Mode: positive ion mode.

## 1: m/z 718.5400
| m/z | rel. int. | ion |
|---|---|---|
| 184.0743 | 3 |  |
| 282.2794 | 26 | C18H36NO+ |
| 283.2827 | 7 |  |
| 339.2900 | 100 | C21H39O3+ |
| 340.2943 | 26 |  |
| 341.2966 | 3 |  |
| 380.2610 | 4 | C25H34NO2+ |
| 715.5117 | 5 |  |
| 716.5139 | 3 |  |
| 718.5471 | 2 | precursor |
What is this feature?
Ion C39H77NO8P+, likely [M+H]+ of C39H76NO8P; structure open. Likely class: Glycerophospholipids. Retention time: 10.5 min.
Chance of each structure for C39H76NO8P [M+H]+: CCCCCCCCC=CCCCCCCCC(=O)OCC(O)COP(=O)(O)OCCNC(=O)CCCCCCCCCCCCCCC 0.30; CCCCCCCCCCCCCCCC=CC(=O)OC(CO)COP(=O)(O)OC(CN)C(=O)CCCCCCCCCCCCCCC 0.04; CCCCCCCCCCCCC=COCC(COP(=O)(O)OCCNC(=O)CCCCCCCCCCCCCCC)OC(=O)CCC 0.03; other 0.63

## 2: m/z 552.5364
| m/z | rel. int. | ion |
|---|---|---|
| 238.2539 | 11 | C16H32N+ |
| 250.2536 | 100 | C17H32N+ |
| 251.2568 | 23 |  |
| 252.2630 | 3 |  |
| 264.2691 | 14 | C18H34N+ |
| 265.2727 | 3 |  |
| 268.2644 | 18 | C17H34NO+ |
| 269.2686 | 3 |  |
| 534.5265 | 4 |  |
| 550.6300 | 7 |  |
What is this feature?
Ion C35H70NO3+, likely [M+H]+ of C35H69NO3; structure open. Likely class: Sphingolipids. Retention time: 11.7 min.

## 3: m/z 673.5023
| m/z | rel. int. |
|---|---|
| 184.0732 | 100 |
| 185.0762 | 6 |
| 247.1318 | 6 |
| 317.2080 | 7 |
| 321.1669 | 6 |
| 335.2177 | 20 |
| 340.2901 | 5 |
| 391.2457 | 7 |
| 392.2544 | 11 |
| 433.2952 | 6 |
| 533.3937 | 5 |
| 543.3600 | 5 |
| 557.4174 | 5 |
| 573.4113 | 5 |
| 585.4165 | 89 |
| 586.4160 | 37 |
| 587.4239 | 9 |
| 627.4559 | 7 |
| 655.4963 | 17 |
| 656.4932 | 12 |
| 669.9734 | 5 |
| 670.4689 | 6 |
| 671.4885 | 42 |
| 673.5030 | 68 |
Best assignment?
Not annotated. Retention time: 10.6 min.

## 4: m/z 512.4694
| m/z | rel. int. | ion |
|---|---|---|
| 85.0286 | 35 | C4H5O2+ |
| 144.1001 | 7 |  |
| 256.2637 | 22 | C16H34NO+ |
| 283.2672 | 24 |  |
| 284.2628 | 9 |  |
| 453.3966 | 10 | C28H53O4+ |
| 454.3941 | 5 |  |
| 509.2577 | 6 |  |
| 512.4701 | 100 | precursor |
Best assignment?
Ion formula C31H62NO4+; adduct and structure open. Likely class: Fatty Acyls. Retention time: 11.9 min.

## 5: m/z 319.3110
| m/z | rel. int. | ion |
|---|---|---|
| 108.0681 | 2 | C6H8N2+• |
| 109.0770 | 15 | C6H9N2+ |
| 110.0831 | 1 |  |
| 121.0771 | 2 | C7H9N2+ |
| 122.0823 | 1 |  |
| 135.0918 | 1 | C8H11N2+ |
| 150.1100 | 1 |  |
| 184.8905 | 1 |  |
| 291.2847 | 2 |  |
| 304.2887 | 3 | C20H36N2+• |
| 319.3113 | 100 | precursor |
What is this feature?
Ion formula C21H39N2+; adduct and structure open. Retention time: 10.4 min.

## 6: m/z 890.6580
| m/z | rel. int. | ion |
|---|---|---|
| 252.2696 | 10 | C17H34N+ |
| 253.2729 | 4 |  |
| 264.2690 | 100 | C18H34N+ |
| 265.2728 | 21 |  |
| 282.2789 | 16 | C18H36NO+ |
| 283.2824 | 3 |  |
| 284.2965 | 3 |  |
| 518.5303 | 4 | C35H68NO+ |
| 530.5299 | 13 | C36H68NO+ |
| 531.5338 | 5 |  |
| 532.5391 | 3 |  |
| 548.5419 | 63 | C36H70NO2+ |
| 549.5447 | 29 |  |
| 550.5469 | 6 |  |
| 872.6462 | 11 | C48H90NO12+ |
| 873.6490 | 8 |  |
| 874.6566 | 2 |  |
Best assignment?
Ion C48H92NO13+, likely [M+H]+ of C48H91NO13; structure open. Likely class: Sphingolipids. Retention time: 10.7 min.

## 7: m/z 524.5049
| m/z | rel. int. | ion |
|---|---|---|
| 238.2540 | 10 | C16H32N+ |
| 239.2552 | 2 |  |
| 250.2536 | 100 | C17H32N+ |
| 251.2563 | 19 |  |
| 264.2701 | 9 | C18H34N+ |
| 268.2640 | 14 | C17H34NO+ |
| 269.2682 | 4 |  |
Identity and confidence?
Ion C33H66NO3+, likely [M+H]+ of C33H65NO3; structure open. Likely class: Sphingolipids. Retention time: 11.0 min.

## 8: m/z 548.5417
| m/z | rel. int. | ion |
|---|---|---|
| 252.2689 | 12 | C17H34N+ |
| 264.2690 | 100 | C18H34N+ |
| 265.2722 | 21 |  |
| 282.2792 | 17 | C18H36NO+ |
| 283.2832 | 4 |  |
| 284.2944 | 2 |  |
| 548.5430 | 3 | precursor |
Identity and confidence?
[M+H-H2O]+ of Cer 18:1;O2/18:0, C36H71NO3 (rule-based lipid annotation). Retention time: 12.1 min.

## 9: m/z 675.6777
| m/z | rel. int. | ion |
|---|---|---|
| 83.0861 | 4 | C6H11+ |
| 97.1027 | 5 |  |
| 109.1013 | 4 |  |
| 111.0798 | 4 |  |
| 114.0921 | 6 | C6H12NO+ |
| 121.1026 | 3 |  |
| 125.0967 | 4 | C8H13O+ |
| 128.1074 | 6 | C7H14NO+ |
| 135.1166 | 5 | C10H15+ |
| 139.1108 | 4 |  |
| 142.1241 | 4 |  |
| 149.1329 | 5 | C11H17+ |
| 156.1380 | 5 | C9H18NO+ |
| 163.1478 | 4 |  |
| 170.1534 | 3 |  |
| 177.1640 | 4 |  |
| 184.0730 | 5 |  |
| 184.1705 | 4 |  |
| 212.2017 | 4 | C13H26NO+ |
| 226.2180 | 3 |  |
| 254.2480 | 4 | C16H32NO+ |
| 268.2622 | 3 |  |
| 303.3036 | 16 |  |
| 304.3089 | 6 |  |
| 321.3164 | 24 | C22H41O+ |
| 322.3174 | 7 |  |
| 338.3428 | 100 | C22H44NO+ |
| 339.3447 | 27 |  |
What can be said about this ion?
Ion formula C44H87N2O2+; adduct and structure open. Likely class: Fatty Acyls. Retention time: 9.7 min.

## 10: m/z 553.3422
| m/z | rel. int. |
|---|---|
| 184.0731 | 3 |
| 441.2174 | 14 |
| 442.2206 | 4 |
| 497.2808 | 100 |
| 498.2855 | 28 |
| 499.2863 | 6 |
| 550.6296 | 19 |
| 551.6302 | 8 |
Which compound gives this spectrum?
No annotation. Retention time: 10.4 min.

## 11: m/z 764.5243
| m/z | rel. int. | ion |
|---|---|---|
| 119.0858 | 6 | C9H11+ |
| 121.1021 | 5 | C9H13+ |
| 133.1027 | 5 |  |
| 135.1181 | 6 | C10H15+ |
| 159.1189 | 4 |  |
| 184.0736 | 46 |  |
| 185.0777 | 4 |  |
| 203.1796 | 13 | C15H23+ |
| 263.2367 | 7 | C18H31O+ |
| 306.2802 | 5 | C20H36NO+ |
| 310.3120 | 8 | C20H40NO+ |
| 330.2794 | 4 |  |
| 332.2969 | 4 |  |
| 335.2567 | 8 |  |
| 336.2642 | 6 |  |
| 337.2738 | 36 | C21H37O3+ |
| 338.2732 | 7 |  |
| 359.2595 | 4 | C23H35O3+ |
| 361.2785 | 10 | C26H35N+• |
| 375.2567 | 4 |  |
| 392.2874 | 4 |  |
| 430.2688 | 12 |  |
| 621.4908 | 18 | C41H65O4+ |
| 622.4880 | 8 |  |
| 623.5056 | 100 | C41H67O4+ |
| 624.5081 | 57 |  |
| 625.5156 | 17 |  |
| 762.4992 | 5 |  |
What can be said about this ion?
Ion formula C43H75NO8P+; adduct and structure open. Likely class: Glycerophospholipids. Retention time: 11.0 min.

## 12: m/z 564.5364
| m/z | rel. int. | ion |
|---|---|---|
| 250.2525 | 10 | C17H32N+ |
| 262.2534 | 100 | C18H32N+ |
| 263.2572 | 21 |  |
| 264.2682 | 6 | C18H34N+ |
| 280.2641 | 18 | C18H34NO+ |
| 281.2674 | 4 |  |
| 546.5251 | 3 |  |
What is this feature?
Ion C36H70NO3+, likely [M+H]+ of C36H69NO3; structure open. Likely class: Sphingolipids. Retention time: 11.4 min.

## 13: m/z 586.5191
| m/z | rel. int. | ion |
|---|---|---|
| 283.2266 | 1 | C17H31O3+ |
| 311.2606 | 1 |  |
| 586.5182 | 100 | precursor |
What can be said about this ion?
[M+Na]+ of Cer 36:2;O2, C36H69NO3. Another ion of the same compound would help confirm this. Retention time: 11.4 min.

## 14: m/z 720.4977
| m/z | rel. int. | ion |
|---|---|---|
| 81.0359 | 5 |  |
| 93.0733 | 7 |  |
| 105.0740 | 5 |  |
| 119.0862 | 8 | C9H11+ |
| 121.1008 | 6 | C9H13+ |
| 135.1162 | 8 | C10H15+ |
| 145.1002 | 7 |  |
| 146.9831 | 6 |  |
| 147.1174 | 7 | C11H15+ |
| 159.1158 | 6 |  |
| 161.1331 | 6 | C12H17+ |
| 175.1110 | 6 |  |
| 184.0735 | 52 |  |
| 264.2679 | 14 |  |
| 279.2666 | 6 |  |
| 282.2786 | 7 | C18H36NO+ |
| 337.2712 | 16 |  |
| 338.2760 | 6 |  |
| 339.2931 | 20 | C24H37N+• |
| 359.2588 | 100 | C23H35O3+ |
| 360.2655 | 29 | C19H39NO3P+ |
| 362.2451 | 23 | C18H37NO4P+ |
| 385.2740 | 15 |  |
| 579.4726 | 12 |  |
| 580.4739 | 6 |  |
| 717.4949 | 11 |  |
| 717.5324 | 15 |  |
| 718.4946 | 13 |  |
Best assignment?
Ion formula C41H71NO7P+; adduct and structure open. Likely class: Glycerophospholipids. Retention time: 10.3 min.

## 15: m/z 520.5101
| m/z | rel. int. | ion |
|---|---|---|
| 236.2374 | 16 | C16H30N+ |
| 237.2420 | 4 |  |
| 252.2684 | 12 | C17H34N+ |
| 253.2709 | 2 |  |
| 254.2477 | 2 |  |
| 264.2691 | 100 | C18H34N+ |
| 265.2722 | 24 |  |
| 282.2797 | 15 | C18H36NO+ |
| 283.2825 | 3 |  |
| 520.5069 | 3 | precursor |
What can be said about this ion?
Lipid: Cer 18:1;O2/16:0 (C34H67NO3, [M+H-H2O]+). Double-bond positions are not determined. Retention time: 11.3 min.

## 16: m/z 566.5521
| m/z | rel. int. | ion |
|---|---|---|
| 252.2688 | 12 | C17H34N+ |
| 253.2714 | 2 |  |
| 264.2690 | 100 | C18H34N+ |
| 265.2722 | 21 |  |
| 282.2795 | 17 | C18H36NO+ |
| 283.2821 | 3 |  |
| 548.5414 | 4 |  |
Best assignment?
Level 3: Cer 18:1;O2/18:0 | C36H71NO3 | [M+H]+. Retention time: 12.1 min.

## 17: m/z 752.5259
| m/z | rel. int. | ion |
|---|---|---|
| 117.0708 | 2 |  |
| 121.1026 | 2 |  |
| 125.0032 | 2 |  |
| 164.0087 | 2 |  |
| 184.0736 | 100 |  |
| 185.0776 | 8 |  |
| 204.0416 | 3 |  |
| 277.2190 | 3 |  |
| 279.2679 | 2 |  |
| 296.2959 | 11 | C19H38NO+ |
| 301.1399 | 2 |  |
| 359.2588 | 10 | C23H35O3+ |
| 360.2626 | 3 |  |
| 373.2380 | 2 |  |
| 388.2249 | 2 |  |
| 413.2673 | 21 | C19H42O7P+ |
| 414.2704 | 7 |  |
| 416.2580 | 3 |  |
| 613.4825 | 4 |  |
| 615.4981 | 9 | C39H67O5+ |
| 616.4947 | 2 |  |
| 666.4104 | 4 |  |
| 667.4110 | 3 |  |
| 738.5434 | 3 |  |
| 752.5240 | 2 | precursor |
Which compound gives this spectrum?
PC 34:5, C42H74NO8P, [M+H]+; phosphatidylcholine by its class-specific fragments. Retention time: 9.7 min.

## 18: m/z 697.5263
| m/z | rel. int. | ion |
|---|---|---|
| 86.0981 | 7 |  |
| 146.9824 | 32 | C2H5NaO4P+ |
| 184.0739 | 27 |  |
| 335.2577 | 6 |  |
| 337.2773 | 9 |  |
| 363.2155 | 6 |  |
| 474.4700 | 5 | C32H60NO+ |
| 475.4688 | 6 |  |
| 496.4407 | 4 |  |
| 514.4617 | 100 |  |
| 515.4603 | 42 |  |
| 516.4615 | 6 |  |
| 638.4502 | 87 |  |
| 639.4564 | 39 |  |
| 640.4589 | 7 |  |
| 695.4921 | 5 |  |
| 697.5256 | 53 | precursor |
Best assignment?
Ion C37H75N2NaO6P+, likely [M+Na]+ of C37H75N2O6P; structure open. Likely class: Sphingolipids. Retention time: 10.2 min.

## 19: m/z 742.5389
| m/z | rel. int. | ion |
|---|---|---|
| 95.0860 | 3 |  |
| 121.1004 | 2 |  |
| 135.1171 | 3 |  |
| 184.0735 | 28 |  |
| 185.0760 | 2 |  |
| 282.2794 | 34 | C18H36NO+ |
| 283.2824 | 8 |  |
| 308.2950 | 8 | C20H38NO+ |
| 309.2997 | 3 |  |
| 310.3083 | 5 |  |
| 333.2429 | 2 |  |
| 335.2587 | 14 | C21H35O3+ |
| 336.2612 | 4 |  |
| 337.2744 | 25 | C21H37O3+ |
| 338.2787 | 6 |  |
| 339.2906 | 2 |  |
| 361.2739 | 3 |  |
| 363.2898 | 100 | C23H39O3+ |
| 364.2932 | 26 |  |
| 365.2669 | 8 |  |
| 366.2758 | 2 |  |
| 380.2572 | 4 |  |
| 601.4846 | 2 |  |
| 740.5694 | 4 |  |
| 742.5411 | 2 | precursor |
Identity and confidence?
Ion C41H77NO8P+, likely [M+H]+ of C41H76NO8P; structure open. Likely class: Glycerophospholipids. Retention time: 10.1 min.

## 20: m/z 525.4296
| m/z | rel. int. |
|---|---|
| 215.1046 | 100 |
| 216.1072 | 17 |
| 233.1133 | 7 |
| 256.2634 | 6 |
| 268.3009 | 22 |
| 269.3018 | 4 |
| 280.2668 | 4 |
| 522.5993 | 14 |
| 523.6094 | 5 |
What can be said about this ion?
Unknown. Retention time: 12.1 min.

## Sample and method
Source given for the study: food metagenome
Acquired on: maXis
Preparation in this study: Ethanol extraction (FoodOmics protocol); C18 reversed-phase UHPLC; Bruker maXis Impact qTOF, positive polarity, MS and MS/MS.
Sample: extract: ethanol; material: beef; method: C18 reversed-phase UHPLC, maXis Impact, positive mode
Dataset: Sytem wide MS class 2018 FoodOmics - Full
